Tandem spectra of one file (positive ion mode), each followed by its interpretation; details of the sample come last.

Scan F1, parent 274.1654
	239.1280   1000 = C13H19O4+ loss of H2O + NH3
	257.1388   523 = C13H21O5+ loss of NH3
	211.1327   491 = C12H19O3+ loss of CH5NO2
	193.1221   459 = C12H17O2+ loss of CH7NO3
	221.1173   309 = C13H17O3+ loss of 2 H2O + NH3
	113.0598   295 = C6H9O2+ loss of C7H15NO3
	97.0651   243 = C6H9O+ loss of C7H15NO4
	111.0806   215 = C7H11O+ loss of C6H13NO4
	111.0443   210 = C6H7O2+ loss of C7H17NO3
	101.0601   201 = C5H9O2+ loss of C8H15NO3
	197.1171   192 = C11H17O3+ loss of C2H7NO2
	95.0857   192 = C7H11+ loss of C6H13NO5
	179.1065   174 = C11H15O2+ loss of C2H9NO3
	99.0443   162 = C5H7O2+ loss of C8H17NO3
	139.0751   158 = C8H11O2+ loss of C5H13NO3
	127.0753   157 = C7H11O2+ loss of C6H13NO3
	137.0961   153 = C9H13O+ loss of C4H11NO4
	109.0649   145 = C7H9O+ loss of C6H15NO4
Interpretation: The ion is C13H24NO5+. Estimated probability 1.00. Elutes at 4.6 min.

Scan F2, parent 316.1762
	281.1386   1000 = C15H21O5+ loss of H2O + NH3
	299.1494   575 = C15H23O6+ loss of NH3
	113.0599   487 = C6H9O2+
	253.1433   390 = C14H21O4+ loss of CH5NO2
	263.1281   375 = C15H19O4+ loss of 2 H2O + NH3
	111.0443   356 = C6H7O2+
	235.1332   334 = C14H19O3+ loss of CH7NO3
	153.0909   319 = C9H13O2+ loss of C6H13NO4
	169.0858   305 = C9H13O3+ loss of C6H13NO3
	239.1276   300 = C13H19O4+ loss of C2H7NO2
	221.1173   285 = C13H17O3+ loss of C2H9NO3
	109.0650   280 = C7H9O+
	111.0806   264 = C7H11O+
	74.0964   236
	123.0805   235 = C8H11O+ loss of C7H15NO5
	281.1741   227
	153.0548   227 = C8H9O3+ loss of C7H17NO3
	193.1223   224 = C12H17O2+ loss of C3H9NO4
Interpretation: The ion is C15H26NO6+. Estimated probability 1.00. Elutes at 4.6 min.

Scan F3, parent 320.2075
	113.0599   1000 = C6H9O2+
	97.0651   877 = C6H9O+
	99.0807   583 = C6H11O+
	127.0754   463 = C7H11O2+ loss of C8H19NO4
	101.0600   330 = C5H9O2+
	123.0805   300 = C8H11O+ loss of C7H19NO5
	99.0443   269 = C5H7O2+
	95.0857   205 = C7H11+
	59.0493   125 = C3H7O+
	185.1169   109 = C10H17O3+ loss of C5H13NO3
	125.0960   95 = C8H13O+ loss of C7H17NO5
	111.0806   90 = C7H11O+
	115.0755   90 = C6H11O2+
	57.0337   89 = C3H5O+
	167.1066   88 = C10H15O2+ loss of C5H15NO4
	157.0860   80 = C8H13O3+ loss of C7H17NO3
	109.0651   79 = C7H9O+
	109.1015   74 = C8H13+
Interpretation: Ion C15H30NO6+, likely [M+NH4]+ of C15H26O6; structure open. Estimated probability 0.97. Elutes at 4.7 min.
Possible structures for C15H26O6 [M+NH4]+ (probability): CC1(C)OCC(C2OC(C)(C)OC2C2COC(C)(C)O2)O1: 0.21; none of these: 0.79

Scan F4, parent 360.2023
	99.0443   1000 = C5H7O2+
	74.0965   986
	97.0651   906 = C6H9O+
	325.1649   717 = C17H25O6+ loss of H2O + NH3
	123.0805   653 = C8H11O+
	113.0599   621 = C6H9O2+
	169.0857   547 = C9H13O3+ loss of C8H17NO4
	109.0651   535 = C7H9O+
	139.0752   480 = C8H11O2+
	125.0598   476 = C7H9O2+
	343.1759   470 = C17H27O7+ loss of NH3
	307.1541   448 = C17H23O5+ loss of 2 H2O + NH3
	95.0857   438 = C7H11+
	111.0442   374 = C6H7O2+
	111.0805   354 = C7H11O+
	115.0754   346 = C6H11O2+
	121.1012   332 = C9H13+
	165.0908   328 = C10H13O2+ loss of C7H17NO5
Interpretation: The ion is C17H30NO7+. Estimated probability 0.97. Elutes at 4.6 min.

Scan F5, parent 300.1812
	265.1435   1000 = C15H21O4+ loss of H2O + NH3
	283.1544   728 = C15H23O5+ loss of NH3
	247.1330   636 = C15H19O3+ loss of 2 H2O + NH3
	219.1381   521 = C14H19O2+ loss of CH7NO3
	113.0599   367 = C6H9O2+ loss of C9H17NO3
	237.1487   336 = C14H21O3+ loss of CH5NO2
	155.0703   191 = C8H11O3+ loss of C7H15NO2
	177.1270   179 = C12H17O+ loss of C3H9NO4
	201.1271   154 = C14H17O+ loss of CH9NO4
	283.1187   143
	127.0753   137 = C7H11O2+ loss of C8H15NO3
	265.1086   135
	109.0650   131 = C7H9O+ loss of C8H17NO4
	237.1129   115 = C13H17O4+ loss of C2H9NO
	74.0965   107
	159.1166   102 = C12H15+ loss of C3H11NO5
	173.1322   102 = C13H17+ loss of C2H9NO5
	205.1224   93 = C13H17O2+ loss of C2H9NO3
Interpretation: The ion is C15H26NO5+. Estimated probability 1.00. Elutes at 4.6 min.

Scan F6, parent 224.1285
	224.1282   1000 = C12H18NO3+ (precursor)
	165.0546   337 = C9H9O3+ loss of C3H9N
	159.9691   249
	113.9639   215
	141.9586   209
	93.0701   199 = C7H9+ loss of C5H9NO3
	121.0649   149 = C8H9O+ loss of C4H9NO2
	58.0653   89 = C3H8N+ loss of C9H10O3
	131.9742   73
	79.0543   61 = C6H7+ loss of C6H11NO3
	60.0809   52 = C3H10N+ loss of C9H8O3
	182.9849   48
	200.9720   47
	119.0494   45 = C8H7O+ loss of C4H11NO2
	72.9372   44
	155.9746   35
	91.0544   34 = C7H7+ loss of C5H11NO3
	97.9691   28
Interpretation: The ion is C12H18NO3+. Estimated probability 1.00. Elutes at 4.6 min.

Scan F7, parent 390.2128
	169.0858   1000 = C9H13O3+
	97.0650   942 = C6H9O+
	123.0805   820 = C8H11O+
	74.0964   754
	101.0599   670 = C5H9O2+
	113.0599   612 = C6H9O2+
	109.0650   588 = C7H9O+
	99.0443   579 = C5H7O2+
	111.0806   398 = C7H11O+
	125.0597   365 = C7H9O2+
	115.0755   346 = C6H11O2+
	95.0858   338 = C7H11+
	127.0753   291 = C7H11O2+
	139.0752   256 = C8H11O2+
	111.0442   250 = C6H7O2+
	137.0961   229 = C9H13O+
	121.1013   227 = C9H13+
	153.0909   224 = C9H13O2+
Interpretation: The ion is C18H32NO8+. Estimated probability 0.91. Elutes at 4.6 min.

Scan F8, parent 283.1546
	265.1436   1000 = C15H21O4+ loss of H2O
	247.1331   896 = C15H19O3+ loss of 2 H2O
	113.0599   873 = C6H9O2+ loss of C9H14O3
	219.1383   856 = C14H19O2+ loss of CH2O2 + H2O
	123.0805   740 = C8H11O+ loss of C7H12O4
	177.1273   515 = C12H17O+ loss of C3H6O4
	283.1542   491 = C15H23O5+ (precursor)
	97.0651   471 = C6H9O+ loss of C9H14O4
	119.0493   445 = C8H7O+ loss of C7H16O4
	237.1488   438 = C14H21O3+ loss of CH2O2
	109.0650   410 = C7H9O+ loss of C8H14O4
	121.1013   385 = C9H13+ loss of C6H10O5
	139.0752   381 = C8H11O2+ loss of C7H12O3
	205.1222   365 = C13H17O2+ loss of C2H6O3
	159.1166   350 = C12H15+ loss of C3H8O5
	107.0858   326 = C8H11+ loss of C7H12O5
	125.0963   310 = C8H13O+ loss of C7H10O4
	173.1323   306 = C13H17+ loss of C2H6O5
Interpretation: The ion is C15H23O5+. Estimated probability 1.00. Elutes at 4.6 min.

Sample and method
Species named by the depositors: Cyanobacteria
Mass spectrometer: Q Exactive
Study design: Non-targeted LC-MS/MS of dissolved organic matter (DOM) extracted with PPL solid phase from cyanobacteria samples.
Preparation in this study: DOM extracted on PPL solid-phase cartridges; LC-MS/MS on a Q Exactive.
Material: dissolved organic matter PPL extract
Extract: PPL solid phase extraction
Study: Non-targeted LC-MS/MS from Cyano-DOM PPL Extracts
